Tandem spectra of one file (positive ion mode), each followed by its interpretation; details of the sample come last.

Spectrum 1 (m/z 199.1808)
72.0449:7[C3H6NO+] 74.0972:100[C4H12N+] 83.0862:7[C6H11+] 100.0763:28[C5H10NO+] 194.9439:16 199.1813:23[precursor]
Ion C11H23N2O+, likely [M+H]+ of C11H22N2O; structure open. Retention time: 26 s.
Possible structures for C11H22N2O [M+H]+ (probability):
  3-cyclohexyl-1,1-diethylurea, CCN(CC)C(=O)NC1CCCCC1 (0.20)
  none of these (0.80)

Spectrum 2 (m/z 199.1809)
69.0705:5[C5H9+] 72.0449:7[C3H6NO+] 74.0971:100[C4H12N+] 83.0862:6[C6H11+] 100.0762:34[C5H10NO+] 193.9467:5 194.9442:15 199.1806:22[precursor]
Ion C11H23N2O+, likely [M+H]+ of C11H22N2O; structure open. Retention time: 31 s.
Possible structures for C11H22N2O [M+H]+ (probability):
  3-cyclohexyl-1,1-diethylurea, CCN(CC)C(=O)NC1CCCCC1 (0.20)
  none of these (0.80)

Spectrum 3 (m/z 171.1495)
55.0550:12[C4H7+] 72.0452:81[C3H6NO+] 83.0862:25[C6H11+] 89.0716:100[C3H9N2O+] 171.1497:90[precursor]
Ion C9H19N2O+, likely [M+H]+ of C9H18N2O; structure open. Retention time: 36 s.
Possible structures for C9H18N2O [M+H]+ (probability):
  3-Cyclohexyl-1,1-dimethylurea, CN(C)C(=O)NC1CCCCC1 (0.28)
  none of these (0.72)

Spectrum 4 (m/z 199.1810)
72.0452:7[C3H6NO+] 74.0972:100[C4H12N+] 83.0864:6[C6H11+] 100.0763:27[C5H10NO+] 176.9339:4 193.9480:5 194.9446:15 199.1820:18[precursor]
Ion C11H23N2O+, likely [M+H]+ of C11H22N2O; structure open. Likely class: Organic carbonic acids and derivatives. Retention time: 37 s.
Possible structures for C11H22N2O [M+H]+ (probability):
  3-cyclohexyl-1,1-diethylurea, CCN(CC)C(=O)NC1CCCCC1 (0.20)
  none of these (0.80)

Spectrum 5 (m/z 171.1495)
55.0551:12[C4H7+] 72.0451:96[C3H6NO+] 83.0863:28[C6H11+] 89.0716:100[C3H9N2O+] 148.9772:7 171.1496:86[precursor]
Ion C9H19N2O+, likely [M+H]+ of C9H18N2O; structure open. Retention time: 41 s.
Possible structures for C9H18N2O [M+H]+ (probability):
  3-Cyclohexyl-1,1-dimethylurea, CN(C)C(=O)NC1CCCCC1 (0.28)
  none of these (0.72)

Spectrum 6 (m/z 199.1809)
72.0449:7[C3H6NO+] 74.0971:100[C4H12N+] 83.0856:8[C6H11+] 100.0764:26[C5H10NO+] 194.9436:13 199.1812:25[precursor]
Ion C11H23N2O+, likely [M+H]+ of C11H22N2O; structure open. Likely class: Organic carbonic acids and derivatives. Retention time: 42 s.
Possible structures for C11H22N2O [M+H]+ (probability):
  3-cyclohexyl-1,1-diethylurea, CCN(CC)C(=O)NC1CCCCC1 (0.20)
  none of these (0.80)

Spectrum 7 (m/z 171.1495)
55.0550:10[C4H7+] 72.0451:88[C3H6NO+] 83.0862:24[C6H11+] 89.0716:100[C3H9N2O+] 148.9768:5 171.1496:81[precursor]
Ion C9H19N2O+, likely [M+H]+ of C9H18N2O; structure open. Retention time: 46 s.
Possible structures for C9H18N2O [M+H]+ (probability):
  3-Cyclohexyl-1,1-dimethylurea, CN(C)C(=O)NC1CCCCC1 (0.28)
  none of these (0.72)

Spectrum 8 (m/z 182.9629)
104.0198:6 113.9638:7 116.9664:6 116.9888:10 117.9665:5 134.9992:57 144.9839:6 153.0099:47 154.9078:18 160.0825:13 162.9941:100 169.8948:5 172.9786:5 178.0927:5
No annotation. Retention time: 49 s.

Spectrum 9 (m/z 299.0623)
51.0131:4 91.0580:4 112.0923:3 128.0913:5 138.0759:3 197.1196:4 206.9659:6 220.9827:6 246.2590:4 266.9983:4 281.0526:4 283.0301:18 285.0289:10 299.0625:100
Unassigned. Retention time: 51 s.

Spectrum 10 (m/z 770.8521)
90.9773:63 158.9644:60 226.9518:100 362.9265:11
Not annotated. Retention time: 55 s.

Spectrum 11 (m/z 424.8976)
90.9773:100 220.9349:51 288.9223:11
No confident match or formula. Retention time: 56 s.

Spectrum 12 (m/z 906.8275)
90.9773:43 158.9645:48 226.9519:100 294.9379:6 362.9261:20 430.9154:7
No confident match or formula. Retention time: 57 s.

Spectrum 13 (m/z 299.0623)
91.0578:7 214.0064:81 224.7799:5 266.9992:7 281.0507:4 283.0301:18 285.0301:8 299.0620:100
No confident match or formula. Retention time: 59 s.

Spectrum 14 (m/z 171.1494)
55.0550:16[C4H7+] 72.0451:96[C3H6NO+] 83.0862:28[C6H11+] 89.0716:100[C3H9N2O+] 171.1496:88[precursor]
Ion C9H19N2O+, likely [M+H]+ of C9H18N2O; structure open. Retention time: 61 s.
Possible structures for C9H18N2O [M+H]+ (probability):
  3-Cyclohexyl-1,1-dimethylurea, CN(C)C(=O)NC1CCCCC1 (0.28)
  none of these (0.72)

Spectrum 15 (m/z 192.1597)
59.0499:15[C3H7O+] 81.0705:5[C6H9+] 98.0969:56[C6H12N+] 114.0917:5[C6H12NO+] 116.1074:20[C6H14NO+] 156.1385:29[C9H18NO+] 174.1490:100[C9H20NO2+] 192.1596:94[precursor]
[M+H]+, C9H21NO3, CC(O)CN(CC(C)O)CC(C)O, Triisopropanolamine [level 2] Regioisomers cannot be ruled out by MS2. Retention time: 65 s.

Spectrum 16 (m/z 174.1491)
55.0550:3[C4H7+] 56.0502:2[C3H6N+] 58.0659:2[C3H8N+] 59.0499:13[C3H7O+] 69.0704:2[C5H9+] 70.0659:3[C4H8N+] 81.0705:4[C6H9+] 96.0812:2[C6H10N+] 98.0970:41[C6H12N+] 114.0919:4[C6H12NO+] 116.0708:2[C5H10NO2+] 116.1074:13[C6H14NO+] 132.0810:2 138.1282:3[C9H16N+] 156.1387:19[C9H18NO+] 174.1491:100[precursor]
Composition C9H20NO2+; not identified further. Retention time: 66 s.
Possible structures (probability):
  Triisopropanolamine, CC(O)CN(CC(C)O)CC(C)O as [M+H-H2O]+ (0.30)
  1-(2,6-dimethylmorpholin-4-yl)propan-2-ol, CC(O)CN1CC(C)OC(C)C1 as [M+H]+ (0.14)
  none of these (0.56)

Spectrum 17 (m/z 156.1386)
55.0550:7[C4H7+] 58.0662:4[C3H8N+] 59.0500:13[C3H7O+] 70.0657:5[C4H8N+] 81.0706:5[C6H9+] 92.9967:4 96.0816:6[C6H10N+] 98.0966:19[C6H12N+] 100.1126:10[C6H14N+] 110.0716:11 114.0917:6[C6H12NO+] 132.9788:4 150.9688:6 156.1385:100[precursor]
Composition C9H18NO+; not identified further. Possibly formed in the source. Retention time: 66 s.

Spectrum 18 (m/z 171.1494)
55.0550:9[C4H7+] 72.0451:87[C3H6NO+] 83.0862:29[C6H11+] 89.0716:100[C3H9N2O+] 171.1495:89[precursor]
Ion C9H19N2O+, likely [M+H]+ of C9H18N2O; structure open. Retention time: 66 s.
Possible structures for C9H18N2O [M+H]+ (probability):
  3-Cyclohexyl-1,1-dimethylurea, CN(C)C(=O)NC1CCCCC1 (0.28)
  none of these (0.72)

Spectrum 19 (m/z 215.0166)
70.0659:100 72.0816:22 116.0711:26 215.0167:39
No annotation. Retention time: 70 s.

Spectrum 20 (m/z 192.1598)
55.0550:4 59.0500:14[C3H7O+] 81.0705:4[C6H9+] 98.0970:54[C6H12N+] 114.0915:5[C6H12NO+] 116.1075:21[C6H14NO+] 156.1387:32[C9H18NO+] 174.1492:100[C9H20NO2+] 192.1598:98[precursor]
[M+H]+ of Triisopropanolamine (C9H21NO3); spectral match. CC(O)CN(CC(C)O)CC(C)O. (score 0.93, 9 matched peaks). Retention time: 71 s.

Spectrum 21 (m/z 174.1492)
55.0551:3[C4H7+] 56.0503:3[C3H6N+] 58.0659:3[C3H8N+] 59.0499:10[C3H7O+] 69.0707:2[C5H9+] 70.0659:5[C4H8N+] 81.0706:5[C6H9+] 96.0813:4[C6H10N+] 98.0970:34[C6H12N+] 114.0918:12[C6H12NO+] 116.1074:9[C6H14NO+] 132.1023:3[C6H14NO2+] 138.1280:3[C9H16N+] 156.1386:36[C9H18NO+] 174.1491:100[precursor]
Composition C9H20NO2+; not identified further. Retention time: 71 s.

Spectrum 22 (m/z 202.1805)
62.0608:29[C2H8NO+] 72.9377:3 85.0652:6[C5H9O+] 90.0555:4 102.0919:67[C5H12NO+] 123.1171:3[C9H15+] 146.1181:3[C7H16NO2+] 202.1805:100[precursor]
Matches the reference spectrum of 4-Hydroxy-1-(2-hydroxyethyl)-2,2,6,6-tetramethylpiperidine. Formula C11H23NO2, ion [M+H]+, structure CC1(C)CC(O)CC(C)(C)N1CCO. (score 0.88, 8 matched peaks). Retention time: 75 s.

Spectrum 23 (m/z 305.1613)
69.0391:3 70.0658:7[C4H8N+] 83.9902:3 152.0942:5[C8H12N2O+•] 164.9204:5 180.1133:38[C9H14N3O+] 232.1450:8[C13H18N3O+] 235.1197:11[C11H15N4O2+] 236.1025:10 273.8849:3 277.1664:5[C14H21N4O2+] 305.1610:100[precursor]
Composition C15H21N4O3+; not identified further. Retention time: 75 s.

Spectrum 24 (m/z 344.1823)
70.0659:30[C4H8N+] 72.0815:98[C4H10N+] 102.0557:13[C4H8NO2+] 116.0710:100[C5H10NO2+] 201.1240:50[C9H17N2O3+] 222.8362:7 227.1030:13[C10H15N2O4+] 229.1187:13[C10H17N2O4+] 241.2968:4
Ion C15H26N3O6+, likely [M+H]+ of C15H25N3O6; structure open. Retention time: 76 s.
Possible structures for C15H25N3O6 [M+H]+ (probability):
  Val-Glu-Pro, CC(C)C(N)C(=O)NC(CCC(=O)O)C(=O)N1CCCC1C(=O)O (0.38)
  Glu-Val-Pro, CC(C)C(NC(=O)C(N)CCC(=O)O)C(=O)N1CCCC1C(=O)O (0.11)
  none of these (0.51)

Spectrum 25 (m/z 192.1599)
58.0660:8 59.0500:14[C3H7O+] 98.0970:59[C6H12N+] 114.0919:5[C6H12NO+] 116.1075:19[C6H14NO+] 156.1385:30[C9H18NO+] 174.1492:100[C9H20NO2+] 192.1598:99[precursor]
Triisopropanolamine, C9H21NO3, [M+H]+, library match (level 2). SMILES CC(O)CN(CC(C)O)CC(C)O. Retention time: 77 s.

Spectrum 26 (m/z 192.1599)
59.0499:16[C3H7O+] 98.0970:54[C6H12N+] 114.0915:4[C6H12NO+] 116.1075:20[C6H14NO+] 156.1387:34[C9H18NO+] 174.1492:100[C9H20NO2+] 192.1598:99[precursor]
Level 2: Triisopropanolamine | C9H21NO3 | [M+H]+ | C(C)(O)CN(CC(C)O)CC(C)O. Retention time: 82 s.

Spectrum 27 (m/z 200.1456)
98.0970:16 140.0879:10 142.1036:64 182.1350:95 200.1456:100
Level 2: Triisopropanolamine borate | C9H18BNO3 | [M+H]+ | O1B2OC(C)CN(CC1C)CC(C)O2 Regioisomers cannot be ruled out by MS2. Retention time: 82 s.

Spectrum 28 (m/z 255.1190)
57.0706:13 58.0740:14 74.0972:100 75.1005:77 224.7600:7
Unassigned. Retention time: 83 s.

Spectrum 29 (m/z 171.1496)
55.0550:14[C4H7+] 72.0452:100[C3H6NO+] 83.0863:22[C6H11+] 86.0971:6[C5H12N+] 89.0716:99[C3H9N2O+] 148.9769:4 171.1495:96[precursor]
Ion C9H19N2O+, likely [M+H]+ of C9H18N2O; structure open. Retention time: 84 s.
Possible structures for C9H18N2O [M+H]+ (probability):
  3-Cyclohexyl-1,1-dimethylurea, CN(C)C(=O)NC1CCCCC1 (0.28)
  none of these (0.72)

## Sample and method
Acquired on: Q Exactive HF
Study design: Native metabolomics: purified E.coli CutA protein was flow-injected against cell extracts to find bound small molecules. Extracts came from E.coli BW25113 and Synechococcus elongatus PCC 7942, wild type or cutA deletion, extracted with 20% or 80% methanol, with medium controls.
Extract: 80% methanol
Treatment: CutA protein flow injection
Run type: medium control
Medium: BG11
Dataset: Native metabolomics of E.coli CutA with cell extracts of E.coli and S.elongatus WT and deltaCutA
Keywords: CutA, native metabolomics
MassIVE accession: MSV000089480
